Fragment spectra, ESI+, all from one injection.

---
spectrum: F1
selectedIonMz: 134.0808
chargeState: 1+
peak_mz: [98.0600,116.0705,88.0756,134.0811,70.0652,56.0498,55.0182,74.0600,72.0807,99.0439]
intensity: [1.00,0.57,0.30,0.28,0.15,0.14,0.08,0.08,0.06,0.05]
assignment: ["C5H8NO+ (2 H2O lost)","C5H10NO2+ (H2O lost)","C4H10NO+ (CH2O2 lost)","precursor","C4H8N+ (CH2O2 + H2O lost)","C3H6N+ (C2H6O3 lost)",null,"C3H8NO+ (C2H4O2 lost)","C4H10N+ (CH2O3 lost)",null]
Result: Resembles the [M+H]+ spectrum of a known compound (CCCNC(C(=O)O)C(C)O, m/z 162.1125); the precursor differs by -C2H4. (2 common, 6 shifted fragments) So [M+H]+ of C5H11NO3. Treat the relationship as a lead only. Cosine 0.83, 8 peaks. Elutes at 0.7 min.

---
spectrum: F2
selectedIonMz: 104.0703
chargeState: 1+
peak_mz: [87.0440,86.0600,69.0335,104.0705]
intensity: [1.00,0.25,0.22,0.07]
assignment: ["C4H7O2+ (NH3 lost)","C4H8NO+ (H2O lost)","C4H5O+ (H2O + NH3 lost)","precursor"]
Result: [M+H]+, C4H9NO2, NCCCC(=O)O, gamma-Aminobutyric acid [level 2] Alternative with the same formula: 3-aminoisobutanoic acid (CC(CN)C(=O)O). Class: Organic acids and derivatives / Carboxylic acids and derivatives. Elutes at 0.7 min.

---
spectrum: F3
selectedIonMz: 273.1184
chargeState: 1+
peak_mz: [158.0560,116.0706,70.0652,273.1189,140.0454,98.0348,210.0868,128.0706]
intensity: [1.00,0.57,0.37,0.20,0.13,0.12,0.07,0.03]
assignment: ["C5H8N3O3+","C5H10NO2+","C4H8N+","precursor","C5H6N3O2+","C3H4N3O+","C9H12N3O3+ (CH5NO2 lost)",null]
Result: C10H17N4O5+; most likely C10H16N4O5 as [M+H]+. No structure assigned. Likely class: Carboxylic acids and derivatives. (p = 0.96). Elutes at 0.7 min.
Chance of each structure for C10H16N4O5 [M+H]+: NC(CCCN=C1NC(=O)C(CC(=O)O)N1)C(=O)O (in silico) 21%; not listed 79%

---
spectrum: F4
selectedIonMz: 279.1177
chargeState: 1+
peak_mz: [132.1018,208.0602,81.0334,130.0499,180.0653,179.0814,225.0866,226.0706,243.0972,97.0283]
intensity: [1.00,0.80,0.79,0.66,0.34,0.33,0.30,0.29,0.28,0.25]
assignment: ["C6H14NO2+","C10H10NO4+ (H9NO3 lost)","C5H5O+","C5H8NO3+","C9H10NO3+ (CH9NO4 lost)","C9H11N2O2+","C10H13N2O4+ (3 H2O lost)","C10H12NO5+ (2 H2O + NH3 lost)","C10H15N2O5+ (2 H2O lost)","C5H5O2+"]
Result: C10H19N2O7+; most likely C10H18N2O7 as [M+H]+. No structure assigned. Likely class: Carboxylic acids and derivatives. (p = 0.94). Elutes at 0.7 min.

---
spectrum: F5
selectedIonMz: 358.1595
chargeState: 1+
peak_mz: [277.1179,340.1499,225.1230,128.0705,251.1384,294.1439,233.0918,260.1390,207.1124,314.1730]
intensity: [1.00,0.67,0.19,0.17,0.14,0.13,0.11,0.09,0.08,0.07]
assignment: ["C14H17N2O4+ (CH7NO3 lost)","C15H22N3O6+ (H2O lost)","C11H17N2O3+","C6H10NO2+","C13H19N2O3+","C14H20N3O4+ (CH2O2 + H2O lost)","C12H13N2O3+","C14H18N3O2+ (CH6O5 lost)","C11H15N2O2+",null]
Result: C15H24N3O7+; most likely C15H23N3O7 as [M+H]+. No structure assigned. (p = 0.76). Elutes at 0.7 min.

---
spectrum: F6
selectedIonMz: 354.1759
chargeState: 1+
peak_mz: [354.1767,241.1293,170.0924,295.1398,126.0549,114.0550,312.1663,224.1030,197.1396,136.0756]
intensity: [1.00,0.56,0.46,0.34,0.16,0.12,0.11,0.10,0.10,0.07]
assignment: ["precursor","C10H17N4O3+","C7H12N3O2+","C13H19N4O4+ (C2H5NO lost)","C6H8NO2+","C5H8NO2+","C13H22N5O4+ (C2H2O lost)","C10H14N3O3+","C9H17N4O+","C8H10NO+"]
Result: C15H24N5O5+; most likely C15H23N5O5 as [M+H]+. No structure assigned. Likely class: Peptidomimetics. (p = 0.98). Elutes at 0.7 min.
Chance of each structure for C15H23N5O5 [M+H]+: CC(=O)NCCC(=O)NCCC(=O)NC(Cc1cncn1C)C(=O)O (in silico) 23%; not listed 77%

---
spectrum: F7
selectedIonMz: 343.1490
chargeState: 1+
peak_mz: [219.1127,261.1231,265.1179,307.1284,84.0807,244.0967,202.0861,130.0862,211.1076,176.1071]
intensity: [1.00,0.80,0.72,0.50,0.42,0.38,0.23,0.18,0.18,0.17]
assignment: ["C12H15N2O2+","C14H17N2O3+ (CH6O4 lost)","C13H17N2O4+ (C2H6O3 lost)","C15H19N2O5+ (2 H2O lost)","C5H10N+","C14H14NO3+ (CH9NO4 lost)","C12H12NO2+","C6H12NO2+","C10H15N2O3+","C11H14NO+"]
Result: C15H23N2O7+; most likely C15H22N2O7 as [M+H]+. No structure assigned. Likely class: Carboxylic acids and derivatives. (p = 0.90). Elutes at 0.7 min.

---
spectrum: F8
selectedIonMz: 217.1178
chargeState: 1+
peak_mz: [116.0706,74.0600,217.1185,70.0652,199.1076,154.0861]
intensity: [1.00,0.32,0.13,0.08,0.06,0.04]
assignment: ["C5H10NO2+ (piece *N1CCCC1C(=O)O)","C3H8NO+","precursor","C4H8N+ pyrrolinium (proline/pyrrolidine immonium)","C9H15N2O3+ (H2O lost)","C8H12NO2+ (CH5NO2 lost)"]
Result: Putatively H-thr-pro-oh (C9H16N2O4, [M+H]+): CC(O)C(N)C(=O)N1CCCC1C(=O)O. (Carboxylic acids and derivatives). Elutes at 0.7 min.

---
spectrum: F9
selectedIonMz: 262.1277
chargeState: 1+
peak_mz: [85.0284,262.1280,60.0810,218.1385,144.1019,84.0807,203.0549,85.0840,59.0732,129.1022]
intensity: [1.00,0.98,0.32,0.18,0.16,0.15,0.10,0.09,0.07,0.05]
assignment: ["C4H5O2+","precursor","C3H10N+","C10H20NO4+ (CO2 lost)","C7H14NO2+","C5H10N+","C8H11O6+ (C3H9N lost)",null,null,null]
Result: Fragments are those of a acylcarnitine. Mass fits CAR 4:1;O2, C11H19NO6, as [M+H]+. Elutes at 0.8 min.

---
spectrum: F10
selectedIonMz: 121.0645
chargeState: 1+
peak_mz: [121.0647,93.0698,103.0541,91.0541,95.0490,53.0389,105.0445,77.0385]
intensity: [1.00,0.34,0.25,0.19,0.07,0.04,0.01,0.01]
assignment: ["precursor","C7H9+ (CO lost)","C8H7+ (H2O lost)","C7H7+ (CH2O lost)","C6H7O+ (C2H2 lost)","C4H5+ (C4H4O lost)",null,null]
Result: Composition C8H9O+; not identified further. Possibly formed in the source. (p = 1.00). Elutes at 0.8 min.

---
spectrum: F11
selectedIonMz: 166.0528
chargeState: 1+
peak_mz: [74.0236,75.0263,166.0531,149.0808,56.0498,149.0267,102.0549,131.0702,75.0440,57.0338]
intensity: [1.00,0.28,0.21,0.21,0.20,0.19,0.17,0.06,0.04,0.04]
assignment: ["C2H4NO2+ (C3H8OS lost)",null,"precursor",null,"C3H6N+","C5H9O3S+ (NH3 lost)","C4H8NO2+ (piece *CCC(N)C(=O)O)",null,null,null]
Result: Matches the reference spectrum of Methionine sulfoxide. Formula C5H11NO3S, ion [M+H]+, structure CS(=O)CCC(N)C(=O)O. Belongs to Organic acids and derivatives > Carboxylic acids and derivatives. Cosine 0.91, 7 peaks. Elutes at 0.8 min.

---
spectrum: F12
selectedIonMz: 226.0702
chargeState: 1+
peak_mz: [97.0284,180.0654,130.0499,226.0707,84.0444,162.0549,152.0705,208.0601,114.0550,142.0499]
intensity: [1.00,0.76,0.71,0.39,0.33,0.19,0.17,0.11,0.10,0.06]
assignment: ["C5H5O2+","C9H10NO3+ (CH2O2 lost)","C5H8NO3+ (C5H4O2 lost)","precursor","C4H6NO+","C9H8NO2+ (CH2O2 + H2O lost)","C8H10NO2+ (C2H2O3 lost)","C10H10NO4+ (H2O lost)","C5H8NO2+","C6H8NO3+ (C4H4O2 lost)"]
Result: Composition C10H12NO5+; not identified further. Likely class: Carboxylic acids and derivatives. (p = 1.00). Elutes at 0.8 min.

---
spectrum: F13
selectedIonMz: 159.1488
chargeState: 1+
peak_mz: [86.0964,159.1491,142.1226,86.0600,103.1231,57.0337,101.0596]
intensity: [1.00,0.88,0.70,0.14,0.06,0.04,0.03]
assignment: ["C5H12N+ (piece *CCCCCN)","precursor","C8H16NO+ (NH3 lost)","C4H8NO+ (piece *CNC(=O)CC)","C5H15N2+ (piece *NCCCCCN)","C3H5O+",null]
Result: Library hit: C3:0 Cadaverine; C8H18N2O; [M+H]+; CCC(=O)NCCCCCN. Isomers are not excluded. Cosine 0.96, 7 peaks. Elutes at 0.8 min.

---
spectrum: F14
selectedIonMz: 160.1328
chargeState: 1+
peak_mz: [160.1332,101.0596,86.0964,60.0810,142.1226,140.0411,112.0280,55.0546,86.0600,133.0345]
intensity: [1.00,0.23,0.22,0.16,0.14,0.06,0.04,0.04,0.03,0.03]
assignment: ["precursor","C5H9O2+ (C3H9N lost)","C5H12N+ (C3H6O2 lost)","C3H10N+","C8H16NO+ (H2O lost)",null,null,"C4H7+","C4H8NO+ (C4H10O lost)",null]
Result: Composition C8H18NO2+; not identified further. (p = 1.00). Elutes at 0.9 min.

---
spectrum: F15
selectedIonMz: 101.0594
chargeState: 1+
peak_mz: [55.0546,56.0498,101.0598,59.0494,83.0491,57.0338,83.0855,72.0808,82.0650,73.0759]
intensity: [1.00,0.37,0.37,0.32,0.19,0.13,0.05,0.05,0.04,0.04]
assignment: ["C4H7+ (CH2O2 lost)",null,"precursor","C3H7O+ (C2H2O lost)","C5H7O+ (H2O lost)","C3H5O+ (C2H4O lost)",null,null,null,null]
Result: C5H9O2+; most likely C5H8O2 as [M+H]+. No structure assigned. (p = 0.96). Elutes at 0.9 min.
Chance of each structure for C5H8O2 [M+H]+: 5-valerolactone, O=C1CCCCO1 24%; 4-pentenoic acid, C=CCCC(=O)O 5%; Gamma-Valerolactone, CC1CCC(=O)O1 5%; Glutaraldehyde, O=CCCCC=O 3%; not listed 63%

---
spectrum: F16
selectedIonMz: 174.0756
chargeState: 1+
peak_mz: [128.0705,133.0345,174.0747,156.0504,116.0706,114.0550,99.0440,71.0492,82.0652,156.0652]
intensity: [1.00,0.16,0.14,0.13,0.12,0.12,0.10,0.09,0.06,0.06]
assignment: ["C6H10NO2+ (CH2O2 lost)",null,"precursor",null,"C5H10NO2+ (C2H2O2 lost)","C5H8NO2+ (C2H4O2 lost)","C5H7O2+ (C2H5NO2 lost)","C4H7O+","C5H8N+ (C2H4O4 lost)","C7H10NO3+ (H2O lost)"]
Result: C7H12NO4+; most likely C7H11NO4 as [M+H]+. No structure assigned. Likely class: Carboxylic acids and derivatives. (p = 0.89). Elutes at 0.9 min.
Chance of each structure for C7H11NO4 [M+H]+: 2,6-Piperidinedicarboxylic acid, O=C(O)C1CCCC(C(=O)O)N1 13%; not listed 87%

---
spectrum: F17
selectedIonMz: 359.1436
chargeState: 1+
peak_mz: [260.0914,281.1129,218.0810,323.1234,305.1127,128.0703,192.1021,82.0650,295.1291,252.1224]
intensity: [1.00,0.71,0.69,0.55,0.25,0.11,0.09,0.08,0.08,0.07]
assignment: ["C14H14NO4+ (CH9NO4 lost)","C13H17N2O5+ (C2H6O3 lost)","C12H12NO3+","C15H19N2O6+ (2 H2O lost)","C15H17N2O5+ (3 H2O lost)","C6H10NO2+","C11H14NO2+","C5H8N+","C14H19N2O5+ (CH2O2 + H2O lost)","C13H18NO4+"]
Result: C15H23N2O8+; most likely C15H22N2O8 as [M+H]+. No structure assigned. Likely class: Carboxylic acids and derivatives. (p = 0.95). Elutes at 0.9 min.

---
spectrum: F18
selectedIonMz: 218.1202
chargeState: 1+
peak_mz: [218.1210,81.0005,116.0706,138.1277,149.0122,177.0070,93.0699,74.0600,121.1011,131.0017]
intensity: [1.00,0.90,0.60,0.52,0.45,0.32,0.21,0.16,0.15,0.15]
assignment: ["precursor","CH5O2S+","C5H10NO2+","C9H16N+ (CH4O2S lost)",null,null,"C7H9+","C3H8NO+","C9H13+ (CH7NO2S lost)",null]
Result: C10H20NO2S+; most likely C10H19NO2S as [M+H]+. No structure assigned. Likely class: Sulfonyls. (p = 0.91). Elutes at 1.0 min.
Chance of each structure for C10H19NO2S [M+H]+: 9-methylsulfonylnonanenitrile, CS(=O)(=O)CCCCCCCCC#N 46%; not listed 54%

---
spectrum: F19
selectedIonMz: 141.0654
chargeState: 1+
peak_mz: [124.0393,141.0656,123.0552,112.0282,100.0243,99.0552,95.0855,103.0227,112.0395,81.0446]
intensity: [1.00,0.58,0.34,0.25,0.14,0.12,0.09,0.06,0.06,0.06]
assignment: ["C6H6NO2+ (NH3 lost)","precursor","C6H7N2O+ (H2O lost)",null,null,"C4H7N2O+ (C2H2O lost)",null,null,"C5H6NO2+ (CH3N lost)","C4H5N2+ (C2H4O2 lost)"]
Result: Composition C6H9N2O2+; not identified further. (p = 1.00). Elutes at 1.0 min.

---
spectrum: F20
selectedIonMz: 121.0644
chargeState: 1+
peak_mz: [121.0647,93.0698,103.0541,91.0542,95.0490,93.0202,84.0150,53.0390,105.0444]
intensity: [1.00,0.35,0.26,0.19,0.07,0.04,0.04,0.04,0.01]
assignment: ["precursor","C7H9+ (CO lost)","C8H7+ (H2O lost)","C7H7+ (CH2O lost)","C6H7O+ (C2H2 lost)",null,null,"C4H5+ (C4H4O lost)",null]
Result: Composition C8H9O+; not identified further. (p = 1.00). Elutes at 1.1 min.

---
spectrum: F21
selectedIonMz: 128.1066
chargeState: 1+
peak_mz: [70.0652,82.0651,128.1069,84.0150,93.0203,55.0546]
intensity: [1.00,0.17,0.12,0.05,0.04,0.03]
assignment: ["C4H8N+ (C3H6O lost)","C5H8N+ (C2H6O lost)","precursor",null,null,null]
Result: Composition C7H14NO+; not identified further. (p = 0.97). Elutes at 1.2 min.

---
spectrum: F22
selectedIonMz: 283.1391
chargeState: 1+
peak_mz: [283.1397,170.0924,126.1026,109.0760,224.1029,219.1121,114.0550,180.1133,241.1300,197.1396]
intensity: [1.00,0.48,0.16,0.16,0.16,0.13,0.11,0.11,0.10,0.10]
assignment: ["precursor","C7H12N3O2+","C6H12N3+","C6H9N2+","C10H14N3O3+ (C2H5NO lost)",null,"C5H8NO2+","C9H14N3O+","C10H17N4O3+ (C2H2O lost)","C9H17N4O+ (C3H2O3 lost)"]
Result: C12H19N4O4+; most likely C12H18N4O4 as [M+H]+. No structure assigned. (p = 0.98). Elutes at 1.2 min.
Chance of each structure for C12H18N4O4 [M+H]+: CC(=O)NCCC(=O)NC(Cc1cncn1C)C(=O)O (in silico) 19%; not listed 81%

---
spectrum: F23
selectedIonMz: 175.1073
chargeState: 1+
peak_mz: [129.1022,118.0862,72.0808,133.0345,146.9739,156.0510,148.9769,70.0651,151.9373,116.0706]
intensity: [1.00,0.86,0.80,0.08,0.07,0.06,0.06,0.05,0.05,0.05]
assignment: ["C6H13N2O+ (CH2O2 lost)","C5H12NO2+ (C2H3NO lost)","C4H10N+",null,null,null,null,"C4H8N+",null,"C5H10NO2+ (C2H5NO lost)"]
Result: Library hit: Gly-Val; C7H14N2O3; [M+H]+; CC(C)C(N=C(O)CN)C(=O)O. Could also be CC(CC(N)=O)NC(C)C(=O)O. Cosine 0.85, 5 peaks. Elutes at 1.2 min.

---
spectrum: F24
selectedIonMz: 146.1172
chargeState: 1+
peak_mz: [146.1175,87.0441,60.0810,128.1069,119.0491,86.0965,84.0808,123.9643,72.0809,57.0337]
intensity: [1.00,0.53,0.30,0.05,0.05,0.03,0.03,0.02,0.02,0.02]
assignment: ["precursor","C4H7O2+ (C3H9N lost)","C3H10N+ (C4H6O2 lost)","C7H14NO+ (H2O lost)",null,"C5H12N+ (C2H4O2 lost)","C5H10N+ (C2H6O2 lost)",null,"C4H10N+ (C3H6O2 lost)",null]
Result: Composition C7H16NO2+; not identified further. (p = 1.00). Elutes at 1.4 min.

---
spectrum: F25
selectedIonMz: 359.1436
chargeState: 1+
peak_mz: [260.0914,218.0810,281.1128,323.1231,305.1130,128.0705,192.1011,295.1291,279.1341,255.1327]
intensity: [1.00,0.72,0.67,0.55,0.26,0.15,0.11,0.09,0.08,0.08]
assignment: ["C14H14NO4+ (CH9NO4 lost)","C12H12NO3+","C13H17N2O5+ (C2H6O3 lost)","C15H19N2O6+ (2 H2O lost)","C15H17N2O5+ (3 H2O lost)","C6H10NO2+","C11H14NO2+","C14H19N2O5+ (CH2O2 + H2O lost)","C14H19N2O4+ (CH4O4 lost)",null]
Result: C15H23N2O8+; most likely C15H22N2O8 as [M+H]+. No structure assigned. (p = 0.95). Elutes at 1.4 min.

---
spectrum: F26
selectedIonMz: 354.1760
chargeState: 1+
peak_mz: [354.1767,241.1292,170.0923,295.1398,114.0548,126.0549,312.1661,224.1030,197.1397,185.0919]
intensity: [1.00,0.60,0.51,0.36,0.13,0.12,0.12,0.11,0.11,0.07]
assignment: ["precursor","C10H17N4O3+","C7H12N3O2+","C13H19N4O4+ (C2H5NO lost)","C5H8NO2+","C6H8NO2+","C13H22N5O4+ (C2H2O lost)","C10H14N3O3+","C9H17N4O+","C8H13N2O3+"]
Result: C15H24N5O5+; most likely C15H23N5O5 as [M+H]+. No structure assigned. (p = 1.00). Elutes at 1.5 min.
Chance of each structure for C15H23N5O5 [M+H]+: CC(=O)NCCC(=O)NCCC(=O)NC(Cc1cncn1C)C(=O)O (in silico) 23%; not listed 77%

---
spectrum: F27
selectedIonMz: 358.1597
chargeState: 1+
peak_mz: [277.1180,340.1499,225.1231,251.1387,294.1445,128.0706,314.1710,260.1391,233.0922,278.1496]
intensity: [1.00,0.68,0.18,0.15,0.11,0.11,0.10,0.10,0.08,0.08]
assignment: ["C14H17N2O4+ (CH7NO3 lost)","C15H22N3O6+ (H2O lost)","C11H17N2O3+","C13H19N2O3+","C14H20N3O4+ (CH2O2 + H2O lost)","C6H10NO2+","C14H24N3O5+ (CO2 lost)","C14H18N3O2+ (CH6O5 lost)","C12H13N2O3+","C14H20N3O3+ (CH4O4 lost)"]
Result: C15H24N3O7+; most likely C15H23N3O7 as [M+H]+. No structure assigned. Likely class: Carboxylic acids and derivatives. (p = 0.76). Elutes at 1.5 min.

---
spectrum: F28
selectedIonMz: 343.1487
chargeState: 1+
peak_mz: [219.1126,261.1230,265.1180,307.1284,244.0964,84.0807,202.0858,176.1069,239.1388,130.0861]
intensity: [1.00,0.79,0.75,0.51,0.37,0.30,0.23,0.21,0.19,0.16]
assignment: ["C12H15N2O2+","C14H17N2O3+ (CH6O4 lost)","C13H17N2O4+ (C2H6O3 lost)","C15H19N2O5+ (2 H2O lost)","C14H14NO3+ (CH9NO4 lost)","C5H10N+","C12H12NO2+","C11H14NO+","C12H19N2O3+","C6H12NO2+"]
Result: C15H23N2O7+; most likely C15H22N2O7 as [M+H]+. No structure assigned. (p = 0.92). Elutes at 1.6 min.

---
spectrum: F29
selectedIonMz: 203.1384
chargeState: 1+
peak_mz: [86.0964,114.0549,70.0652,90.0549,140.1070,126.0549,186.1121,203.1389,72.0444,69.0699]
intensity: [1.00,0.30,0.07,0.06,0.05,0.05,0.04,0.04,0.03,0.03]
assignment: ["C5H12N+","C5H8NO2+ (C4H11NO lost)","C4H8N+","C3H8NO2+","C8H14NO+ (CH5NO2 lost)","C6H8NO2+ (C3H11NO lost)","C9H16NO3+ (NH3 lost)","precursor",null,null]
Result: Composition C9H19N2O3+; not identified further. (p = 1.00). Elutes at 1.6 min.

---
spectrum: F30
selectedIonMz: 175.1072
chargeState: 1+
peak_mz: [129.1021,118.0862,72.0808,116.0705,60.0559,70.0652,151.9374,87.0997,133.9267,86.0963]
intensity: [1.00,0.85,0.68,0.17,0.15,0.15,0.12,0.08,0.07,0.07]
assignment: ["C6H13N2O+ (CH2O2 lost)","C5H12NO2+ (C2H3NO lost)","C4H10N+","C5H10NO2+ (C2H5NO lost)",null,"C4H8N+",null,null,null,"C5H12N+ (C2H3NO3 lost)"]
Result: Tentative: Gly-Val (C7H14N2O3, [M+H]+), CC(C)C(N=C(O)CN)C(=O)O, or a close isomer. Alternative with the same formula: CC(CC(N)=O)NC(C)C(=O)O. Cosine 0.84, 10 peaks. Elutes at 1.6 min.

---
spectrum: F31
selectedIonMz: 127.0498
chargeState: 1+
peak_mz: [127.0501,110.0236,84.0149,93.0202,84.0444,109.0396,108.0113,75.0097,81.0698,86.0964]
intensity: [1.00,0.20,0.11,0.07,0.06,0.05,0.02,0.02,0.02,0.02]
assignment: ["precursor","C5H4NO2+ (NH3 lost)",null,"C5H3NO+•","C4H6NO+ (HNCO lost)","C5H5N2O+ (H2O lost)",null,null,null,null]
Result: C5H7N2O2+; most likely C5H6N2O2 as [M+H]+. No structure assigned. (p = 0.92). Elutes at 1.7 min.
Chance of each structure for C5H6N2O2 [M+H]+: Thymine, Cc1cnc(O)nc1O 34%; 6-methyl-1H-pyrimidine-2,4-dione, Cc1cc(=O)[nH]c(=O)[nH]1 11%; not listed 55%

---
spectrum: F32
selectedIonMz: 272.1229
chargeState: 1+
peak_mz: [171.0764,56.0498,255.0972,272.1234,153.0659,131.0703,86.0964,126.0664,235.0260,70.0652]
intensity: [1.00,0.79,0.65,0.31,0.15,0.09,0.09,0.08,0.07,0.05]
assignment: ["C7H11N2O3+","C3H6N+","C11H15N2O5+ (NH3 lost)","precursor","C7H9N2O2+","C6H11O3+","C5H12N+","C5H8N3O+",null,"C4H8N+"]
Result: Composition C11H18N3O5+; not identified further. Likely class: Carboxylic acids and derivatives. (p = 0.99). Elutes at 1.7 min.

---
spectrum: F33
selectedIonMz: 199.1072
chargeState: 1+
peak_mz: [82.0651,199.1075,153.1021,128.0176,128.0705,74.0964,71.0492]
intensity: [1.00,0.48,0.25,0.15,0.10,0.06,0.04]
assignment: ["C5H8N+","precursor","C8H13N2O+ (CH2O2 lost)",null,"C6H10NO2+ (C3H5NO lost)","C4H12N+","C4H7O+"]
Result: Composition C9H15N2O3+; not identified further. Likely class: Carboxylic acids and derivatives. (p = 1.00). Elutes at 1.8 min.

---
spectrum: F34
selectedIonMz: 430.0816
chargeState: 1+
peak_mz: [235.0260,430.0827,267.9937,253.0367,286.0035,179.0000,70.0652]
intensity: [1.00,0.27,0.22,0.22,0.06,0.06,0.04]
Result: Not annotated. Elutes at 1.8 min.

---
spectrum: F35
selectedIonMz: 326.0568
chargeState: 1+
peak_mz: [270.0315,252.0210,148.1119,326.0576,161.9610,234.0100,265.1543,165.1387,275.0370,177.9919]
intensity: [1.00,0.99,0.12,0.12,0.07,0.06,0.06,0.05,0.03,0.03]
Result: No confident match or formula. Elutes at 1.9 min.

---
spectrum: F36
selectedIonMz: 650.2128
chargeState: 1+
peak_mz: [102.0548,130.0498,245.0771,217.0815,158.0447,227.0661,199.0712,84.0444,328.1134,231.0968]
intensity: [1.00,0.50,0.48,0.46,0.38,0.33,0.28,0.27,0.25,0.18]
assignment: ["C4H8NO2+","C5H8NO3+","C9H13N2O6+","C8H13N2O5+","C6H8NO4+","C9H11N2O5+","C8H11N2O4+","C4H6NO+","C13H18N3O7+","C9H15N2O5+"]
Result: C24H36N5O16+; most likely C24H35N5O16 as [M+H]+. No structure assigned. (p = 0.95). Elutes at 1.9 min.
Chance of each structure for C24H35N5O16 [M+H]+: CC(=O)NC(CC(=O)O)C(=O)NC(CCC(=O)O)C(=O)NC(CC(=O)O)C(=O)NC(CCC(=O)O)C(=O)NC(C(=O)O)C(C)O (in silico) 19%; not listed 81%

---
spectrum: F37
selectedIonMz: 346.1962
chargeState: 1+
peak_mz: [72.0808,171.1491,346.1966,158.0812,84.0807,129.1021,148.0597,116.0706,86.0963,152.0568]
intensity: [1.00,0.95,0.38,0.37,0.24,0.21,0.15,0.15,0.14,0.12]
assignment: ["C4H10N+","C9H19N2O+","precursor","C7H12NO3+","C5H10N+","C6H13N2O+","C5H10NO4+","C5H10NO2+","C5H12N+",null]
Result: C15H28N3O6+; most likely C15H27N3O6 as [M+H]+. No structure assigned. (p = 0.98). Elutes at 2.0 min.
Chance of each structure for C15H27N3O6 [M+H]+: Val-Val-Glu, CC(C)C(N)C(=O)NC(C(=O)NC(CCC(=O)O)C(=O)O)C(C)C 13%; Val-Glu-Val, CC(C)C(N)C(=O)NC(CCC(=O)O)C(=O)NC(C(=O)O)C(C)C 3%; not listed 84%

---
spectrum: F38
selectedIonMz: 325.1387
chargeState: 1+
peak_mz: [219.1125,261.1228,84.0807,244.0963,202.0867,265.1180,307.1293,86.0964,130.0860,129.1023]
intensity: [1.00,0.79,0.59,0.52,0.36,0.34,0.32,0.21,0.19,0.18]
assignment: ["C12H15N2O2+","C14H17N2O3+ (CH2O2 + H2O lost)","C5H10N+","C14H14NO3+ (CH7NO3 lost)","C12H12NO2+","C13H17N2O4+ (C2H4O2 lost)","C15H19N2O5+ (H2O lost)","C5H12N+","C6H12NO2+","C6H13N2O+"]
Result: C15H21N2O6+; most likely C15H20N2O6 as [M+H]+. No structure assigned. Likely class: Carboxylic acids and derivatives. (p = 0.77). Elutes at 2.0 min.
Chance of each structure for C15H20N2O6 [M+H]+: NC(CCCCNC1=CC(=O)C(=O)C=C1CCC(=O)O)C(=O)O 14%; not listed 86%

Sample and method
Organism or sample type: Panthera tigris
Acquired on: Q Exactive
Preparation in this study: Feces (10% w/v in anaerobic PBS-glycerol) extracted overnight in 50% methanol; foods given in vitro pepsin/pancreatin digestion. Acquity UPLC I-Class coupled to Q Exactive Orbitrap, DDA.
Sample metadata: material: feces; method: LC-MS/MS, Q Exactive, DDA; extract: 50% methanol
Title: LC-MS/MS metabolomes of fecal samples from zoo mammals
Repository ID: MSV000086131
